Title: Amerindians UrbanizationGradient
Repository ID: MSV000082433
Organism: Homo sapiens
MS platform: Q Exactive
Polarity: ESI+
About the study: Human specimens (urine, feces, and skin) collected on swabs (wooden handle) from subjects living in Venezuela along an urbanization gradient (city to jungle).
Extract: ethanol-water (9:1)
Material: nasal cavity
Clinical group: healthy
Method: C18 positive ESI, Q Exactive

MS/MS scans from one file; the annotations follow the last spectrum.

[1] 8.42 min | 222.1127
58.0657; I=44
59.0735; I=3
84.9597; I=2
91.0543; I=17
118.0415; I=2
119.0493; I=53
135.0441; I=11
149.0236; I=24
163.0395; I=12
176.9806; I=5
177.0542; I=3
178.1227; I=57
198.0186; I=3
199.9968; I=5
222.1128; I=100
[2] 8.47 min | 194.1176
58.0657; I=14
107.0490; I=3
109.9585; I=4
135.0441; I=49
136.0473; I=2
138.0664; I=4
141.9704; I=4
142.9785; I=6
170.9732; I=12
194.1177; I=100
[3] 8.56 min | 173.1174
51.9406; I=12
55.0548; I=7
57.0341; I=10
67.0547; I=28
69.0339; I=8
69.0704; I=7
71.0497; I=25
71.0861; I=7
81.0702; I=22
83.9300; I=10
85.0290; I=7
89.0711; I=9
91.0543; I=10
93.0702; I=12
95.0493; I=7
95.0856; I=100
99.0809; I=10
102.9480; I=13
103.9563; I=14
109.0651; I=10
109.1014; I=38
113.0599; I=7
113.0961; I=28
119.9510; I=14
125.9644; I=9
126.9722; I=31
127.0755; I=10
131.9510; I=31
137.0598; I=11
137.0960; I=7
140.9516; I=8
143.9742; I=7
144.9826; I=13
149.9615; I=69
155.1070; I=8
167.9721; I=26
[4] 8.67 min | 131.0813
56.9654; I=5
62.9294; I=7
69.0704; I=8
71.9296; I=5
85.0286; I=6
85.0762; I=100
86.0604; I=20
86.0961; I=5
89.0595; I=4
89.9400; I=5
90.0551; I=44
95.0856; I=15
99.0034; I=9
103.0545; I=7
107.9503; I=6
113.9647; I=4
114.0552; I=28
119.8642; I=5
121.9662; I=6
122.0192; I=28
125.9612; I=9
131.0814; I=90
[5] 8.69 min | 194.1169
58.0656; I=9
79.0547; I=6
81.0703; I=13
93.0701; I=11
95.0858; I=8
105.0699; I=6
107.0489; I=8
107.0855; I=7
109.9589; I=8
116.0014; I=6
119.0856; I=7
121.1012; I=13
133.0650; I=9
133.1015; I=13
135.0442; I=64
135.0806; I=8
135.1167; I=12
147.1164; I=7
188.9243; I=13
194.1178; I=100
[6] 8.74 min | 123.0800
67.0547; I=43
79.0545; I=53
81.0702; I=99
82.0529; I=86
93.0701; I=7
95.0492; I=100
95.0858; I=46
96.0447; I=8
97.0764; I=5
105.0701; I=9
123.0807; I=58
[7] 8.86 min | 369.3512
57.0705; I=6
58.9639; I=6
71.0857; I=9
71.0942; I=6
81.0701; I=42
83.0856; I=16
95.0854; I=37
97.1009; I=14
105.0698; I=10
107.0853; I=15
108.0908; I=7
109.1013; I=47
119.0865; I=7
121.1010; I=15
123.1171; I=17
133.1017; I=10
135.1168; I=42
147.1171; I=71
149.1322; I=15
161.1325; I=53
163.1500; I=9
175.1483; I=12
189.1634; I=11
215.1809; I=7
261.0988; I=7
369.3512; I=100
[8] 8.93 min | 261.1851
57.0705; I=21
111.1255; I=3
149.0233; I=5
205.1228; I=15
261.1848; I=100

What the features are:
1 (222.1127): The ion is C12H16NO3+.
Structure candidates for C12H16NO3 [M]+, most likely first: C[N+](C)(C)CC(=O)c1ccc(C(=O)O)cc1 (in silico) (9%); C[N+](C)(C)C(C(=O)O)C(=O)c1ccccc1 (in silico) (7%); something else (84%)
Fragment ions: 58.0657 C3H8N+; 91.0543 C7H7+; 119.0493 C8H7O+; 135.0441 C8H7O2+ (C4H9NO lost); 149.0236 C8H5O3+ (C4H11N lost); 163.0395 C9H7O3+ (C3H9N lost); 177.0542 C10H9O3+ (C2H7N lost); 178.1227 C11H16NO+ (CO2 lost); 222.1128 C12H16NO3+ precursor
2 (194.1176): The ion is C11H16NO2+. Estimated probability 0.99.
Structure candidates, most likely first: 4-[2-(methylamino)propyl]benzoic acid, CNC(C)Cc1ccc(C(=O)O)cc1 as [M+H]+ (6%); 3,4-Methylenedioxy-N-methylamphetamine (MDMA), CNC(C)Cc1ccc2c(c1)OCO2 as [M+H]+ (6%); (4-carboxyphenyl)methyl-trimethylazanium, C[N+](C)(C)Cc1ccc(C(=O)O)cc1 as [M]+ (5%); something else (83%)
Fragment ions: 58.0657 C3H8N+; 107.0490 C7H7O+ (C4H9NO lost); 135.0441 C8H7O2+ (C3H9N lost); 194.1177 C11H16NO2+ precursor
3 (173.1174): Likely formula C9H16O3 ([M+H]+, ion C9H17O3+).
Fragment ions: 55.0548 C4H7+; 57.0341 C3H5O+; 67.0547 C5H7+; 69.0339 C4H5O+; 69.0704 C5H9+; 71.0497 C4H7O+; 71.0861 C5H11+; 81.0702 C6H9+ (C3H8O3 lost); 85.0290 C4H5O2+ (C5H12O lost); 91.0543 C7H7+ (C2H10O3 lost); 93.0702 C7H9+ (C2H8O3 lost); 95.0493 C6H7O+ (C3H10O2 lost); 95.0856 C7H11+ (C2H6O3 lost); 99.0809 C6H11O+ (C3H6O2 lost); 109.0651 C7H9O+ (C2H8O2 lost); 109.1014 C8H13+ (CH2O2 + H2O lost); 113.0599 C6H9O2+ (C3H8O lost); 113.0961 C7H13O+ (C2H4O2 lost); 127.0755 C7H11O2+ (C2H6O lost); 137.0960 C9H13O+ (2 H2O lost); 155.1070 C9H15O2+ (H2O lost)
4 (131.0813): The ion is C5H11N2O2+. Estimated probability 0.96.
Fragment ions: 85.0286 C4H5O2+ (CH6N2 lost); 85.0762 C4H9N2+ (CH2O2 lost); 86.0604 C4H8NO+ (CH3NO lost); 89.0595 C4H9O2+ (CH2N2 lost); 90.0551 C3H8NO2+ (C2H3N lost); 114.0552 C5H8NO2+ (NH3 lost); 131.0814 C5H11N2O2+ precursor
5 (194.1169): The ion is C11H16NO2+.
Fragment ions: 79.0547 C6H7+; 81.0703 C6H9+; 93.0701 C7H9+; 95.0858 C7H11+ (C4H5NO2 lost); 105.0699 C8H9+ (C3H7NO2 lost); 107.0489 C7H7O+ (C4H9NO lost); 107.0855 C8H11+ (C3H5NO2 lost); 119.0856 C9H11+ (C2H5NO2 lost); 133.0650 C9H9O+ (C2H7NO lost); 135.0442 C8H7O2+ (C3H9N lost); 135.1167 C10H15+ (CHNO2 lost); 194.1178 C11H16NO2+ precursor
6 (123.0800): The ion is C8H11O+.
Fragment ions: 67.0547 C5H7+ (C3H4O lost); 79.0545 C6H7+ (C2H4O lost); 81.0702 C6H9+ (C2H2O lost); 93.0701 C7H9+ (CH2O lost); 95.0492 C6H7O+ (C2H4 lost); 95.0858 C7H11+ (CO lost); 105.0701 C8H9+ (H2O lost)
7 (369.3512): The ion is C27H45+. Estimated probability 1.00.
Fragment ions: 57.0705 C4H9+; 71.0857 C5H11+; 81.0701 C6H9+; 83.0856 C6H11+; 95.0854 C7H11+; 97.1009 C7H13+; 105.0698 C8H9+; 107.0853 C8H11+; 109.1013 C8H13+; 119.0865 C9H11+; 123.1171 C9H15+; 135.1168 C10H15+; 147.1171 C11H15+; 149.1322 C11H17+; 161.1325 C12H17+; 175.1483 C13H19+; 189.1634 C14H21+; 369.3512 C27H45+ precursor
8 (261.1851): The ion is C17H25O2+. Estimated probability 0.99.
Structure candidates for C17H24O2 [M+H]+, most likely first: 1-(3,5-ditert-butyl-4-hydroxyphenyl)prop-2-en-1-one, C=CC(=O)c1cc(C(C)(C)C)c(O)c(C(C)(C)C)c1 (6%); 6,8-ditert-butyl-3,4-dihydrochromen-2-one, CC(C)(C)c1cc2c(c(C(C)(C)C)c1)OC(=O)CC2 (3%); CC(=O)c1cc(C(C)(C)C)c(C=O)c(C(C)(C)C)c1 (in silico) (3%); something else (88%)
Fragment ions: 57.0705 C4H9+; 205.1228 C13H17O2+ (C4H8 lost); 261.1848 C17H25O2+ precursor
